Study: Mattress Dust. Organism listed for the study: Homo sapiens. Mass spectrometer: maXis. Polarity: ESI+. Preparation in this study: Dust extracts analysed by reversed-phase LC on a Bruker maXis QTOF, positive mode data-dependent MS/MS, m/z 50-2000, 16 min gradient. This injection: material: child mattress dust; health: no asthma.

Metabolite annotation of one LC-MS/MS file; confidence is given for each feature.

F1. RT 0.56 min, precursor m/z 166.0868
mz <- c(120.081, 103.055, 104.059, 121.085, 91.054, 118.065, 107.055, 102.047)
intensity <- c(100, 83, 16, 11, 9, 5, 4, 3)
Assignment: Phenylalanine, NC(Cc1ccccc1)C(=O)O; C9H11NO2, [M+H]+. No standard was run. Likely class: Carboxylic acids and derivatives. Estimated probability 0.92.
Possible structures for C9H11NO2 [M+H]+ (probability): Phenylalanine, NC(Cc1ccccc1)C(=O)O 92%; not listed 8%
Annotated peaks: m/z 91.054 C7H7+ benzyl/tropylium; m/z 103.055 C8H7+ (loss of CH5NO2); m/z 118.065 C8H8N+ (loss of CH4O2); m/z 120.081 C8H10N+ phenylalanine immonium

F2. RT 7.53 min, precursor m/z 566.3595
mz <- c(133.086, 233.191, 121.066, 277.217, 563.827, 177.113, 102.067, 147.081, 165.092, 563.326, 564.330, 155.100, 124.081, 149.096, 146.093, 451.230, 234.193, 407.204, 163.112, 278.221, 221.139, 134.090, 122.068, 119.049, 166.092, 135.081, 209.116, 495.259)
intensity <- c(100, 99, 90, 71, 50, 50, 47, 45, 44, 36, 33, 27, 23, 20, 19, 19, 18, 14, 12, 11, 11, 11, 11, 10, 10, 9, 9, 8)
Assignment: No annotation.

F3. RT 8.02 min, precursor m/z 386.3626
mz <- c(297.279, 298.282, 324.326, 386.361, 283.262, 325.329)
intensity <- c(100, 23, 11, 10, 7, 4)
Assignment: Composition C23H48NO3+; not identified further. Likely class: Fatty Acyls. Estimated probability 0.91.
Annotated peaks: m/z 283.262 C18H35O2+; m/z 297.279 C19H37O2+ (loss of C4H11NO); m/z 324.326 C21H42NO+ (loss of C2H6O2); m/z 386.361 C23H48NO3+ precursor

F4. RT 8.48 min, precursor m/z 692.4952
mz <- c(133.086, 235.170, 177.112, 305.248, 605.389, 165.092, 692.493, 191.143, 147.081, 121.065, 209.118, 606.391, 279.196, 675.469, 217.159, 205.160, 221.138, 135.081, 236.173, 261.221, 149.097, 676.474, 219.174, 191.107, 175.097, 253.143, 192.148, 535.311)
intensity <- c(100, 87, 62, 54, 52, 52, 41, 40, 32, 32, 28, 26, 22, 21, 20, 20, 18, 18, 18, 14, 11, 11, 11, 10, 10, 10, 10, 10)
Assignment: Composition C36H70NO11+; not identified further. Estimated probability 0.93.
Annotated peaks: m/z 121.065 C8H9O+; m/z 135.081 C9H11O+; m/z 147.081 C10H11O+; m/z 149.097 C10H13O+; m/z 165.092 C10H13O2+; m/z 175.097 C8H15O4+; m/z 191.107 C12H15O2+; m/z 191.143 C13H19O+; m/z 205.160 C14H21O+; m/z 209.118 C12H17O3+; m/z 217.159 C15H21O+; m/z 219.174 C15H23O+; m/z 221.138 C10H21O5+; m/z 235.170 C15H23O2+; m/z 253.143 C14H21O4+; m/z 261.221 C18H29O+; m/z 279.196 C17H27O3+; m/z 305.248 C20H33O2+; m/z 535.311 C26H47O11+; m/z 605.389 C31H57O11+ (loss of C5H13N); m/z 675.469 C36H67O11+ (loss of NH3); m/z 692.493 C36H70NO11+ precursor

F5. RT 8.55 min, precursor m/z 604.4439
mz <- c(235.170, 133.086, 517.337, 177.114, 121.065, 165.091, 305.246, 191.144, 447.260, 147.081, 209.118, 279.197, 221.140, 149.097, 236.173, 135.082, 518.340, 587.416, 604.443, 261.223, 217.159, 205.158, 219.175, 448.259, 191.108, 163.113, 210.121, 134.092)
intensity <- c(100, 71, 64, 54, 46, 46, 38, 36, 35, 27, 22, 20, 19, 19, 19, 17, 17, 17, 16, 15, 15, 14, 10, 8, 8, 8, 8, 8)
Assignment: C32H62NO9+; most likely C32H58O9 as [M+NH4]+. No structure assigned. Estimated probability 0.96.
Possible structures for C32H58O9 [M+NH4]+ (probability): CCC(C)(C)c1ccc(OCCOCCOCCOCCOCCOCCOCCOCCO)c(C(C)(C)CC)c1 (in silico) 18%; not listed 82%
Annotated peaks: m/z 121.065 C8H9O+; m/z 135.082 C9H11O+; m/z 147.081 C10H11O+; m/z 149.097 C10H13O+; m/z 163.113 C11H15O+; m/z 165.091 C10H13O2+; m/z 191.108 C12H15O2+; m/z 191.144 C13H19O+; m/z 205.158 C14H21O+; m/z 209.118 C12H17O3+; m/z 217.159 C15H21O+; m/z 219.175 C15H23O+; m/z 235.170 C15H23O2+; m/z 261.223 C18H29O+; m/z 279.197 C17H27O3+; m/z 305.246 C20H33O2+; m/z 447.260 C22H39O9+; m/z 448.259 C21H38NO9+; m/z 517.337 C27H49O9+ (loss of C5H13N); m/z 587.416 C32H59O9+ (loss of NH3); m/z 604.443 C32H62NO9+ precursor

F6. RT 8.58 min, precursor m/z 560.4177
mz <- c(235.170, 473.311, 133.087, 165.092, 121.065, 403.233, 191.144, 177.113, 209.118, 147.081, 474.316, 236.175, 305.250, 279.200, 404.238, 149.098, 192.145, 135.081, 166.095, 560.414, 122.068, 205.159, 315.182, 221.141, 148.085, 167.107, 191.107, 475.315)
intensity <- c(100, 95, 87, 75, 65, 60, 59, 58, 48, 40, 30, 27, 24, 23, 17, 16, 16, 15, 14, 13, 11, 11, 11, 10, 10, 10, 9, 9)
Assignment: Composition C30H58NO8+; not identified further. Estimated probability 0.99.
Annotated peaks: m/z 121.065 C8H9O+; m/z 135.081 C9H11O+; m/z 147.081 C10H11O+; m/z 165.092 C10H13O2+; m/z 167.107 C10H15O2+; m/z 191.107 C12H15O2+; m/z 191.144 C13H19O+; m/z 205.159 C14H21O+; m/z 209.118 C12H17O3+; m/z 235.170 C15H23O2+; m/z 305.250 C20H33O2+; m/z 315.182 C16H27O6+; m/z 403.233 C20H35O8+; m/z 473.311 C25H45O8+ (loss of C5H13N); m/z 560.414 C30H58NO8+ precursor

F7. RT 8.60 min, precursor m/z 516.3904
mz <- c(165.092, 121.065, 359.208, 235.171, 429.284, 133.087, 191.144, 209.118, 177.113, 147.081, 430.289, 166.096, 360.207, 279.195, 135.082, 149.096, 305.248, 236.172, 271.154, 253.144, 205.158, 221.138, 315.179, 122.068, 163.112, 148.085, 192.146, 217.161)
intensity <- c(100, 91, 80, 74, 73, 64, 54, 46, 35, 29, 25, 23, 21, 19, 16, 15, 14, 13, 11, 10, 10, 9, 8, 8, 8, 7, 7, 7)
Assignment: C28H54NO7+; most likely C28H50O7 as [M+NH4]+. No structure assigned. Estimated probability 0.96.
Possible structures for C28H50O7 [M+NH4]+ (probability): CCC(C)(C)c1ccc(OCCOCCOCCOCCOCCOCCO)c(C(C)(C)CC)c1 (in silico) 21%; not listed 79%
Annotated peaks: m/z 121.065 C8H9O+; m/z 135.082 C9H11O+; m/z 147.081 C10H11O+; m/z 149.096 C10H13O+; m/z 163.112 C11H15O+; m/z 165.092 C10H13O2+; m/z 191.144 C13H19O+; m/z 205.158 C14H21O+; m/z 209.118 C12H17O3+; m/z 217.161 C15H21O+; m/z 235.171 C15H23O2+; m/z 253.144 C14H21O4+; m/z 271.154 C14H23O5+; m/z 279.195 C17H27O3+; m/z 315.179 C16H27O6+; m/z 359.208 C18H31O7+; m/z 429.284 C23H41O7+ (loss of C5H13N)

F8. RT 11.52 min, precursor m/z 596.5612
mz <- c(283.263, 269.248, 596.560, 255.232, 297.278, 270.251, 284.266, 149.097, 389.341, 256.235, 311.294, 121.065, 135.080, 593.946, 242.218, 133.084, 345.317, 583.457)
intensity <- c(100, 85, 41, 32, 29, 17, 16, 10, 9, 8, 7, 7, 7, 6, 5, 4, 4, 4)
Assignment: Composition C37H74NO4+; not identified further. Estimated probability 0.93.
Annotated peaks: m/z 121.065 C8H9O+; m/z 135.080 C9H11O+; m/z 149.097 C10H13O+; m/z 255.232 C16H31O2+; m/z 269.248 C17H33O2+; m/z 283.263 C18H35O2+; m/z 297.278 C19H37O2+; m/z 311.294 C20H39O2+; m/z 596.560 C37H74NO4+ precursor

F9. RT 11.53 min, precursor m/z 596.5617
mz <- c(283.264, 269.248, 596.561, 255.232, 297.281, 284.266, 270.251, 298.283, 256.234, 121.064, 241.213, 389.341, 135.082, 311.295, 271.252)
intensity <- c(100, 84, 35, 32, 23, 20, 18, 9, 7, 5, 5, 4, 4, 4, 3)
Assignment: Composition C37H74NO4+; not identified further. Estimated probability 0.93.
Annotated peaks: m/z 121.064 C8H9O+; m/z 135.082 C9H11O+; m/z 241.213 C15H29O2+; m/z 255.232 C16H31O2+; m/z 269.248 C17H33O2+; m/z 283.264 C18H35O2+; m/z 297.281 C19H37O2+; m/z 311.295 C20H39O2+; m/z 596.561 C37H74NO4+ precursor
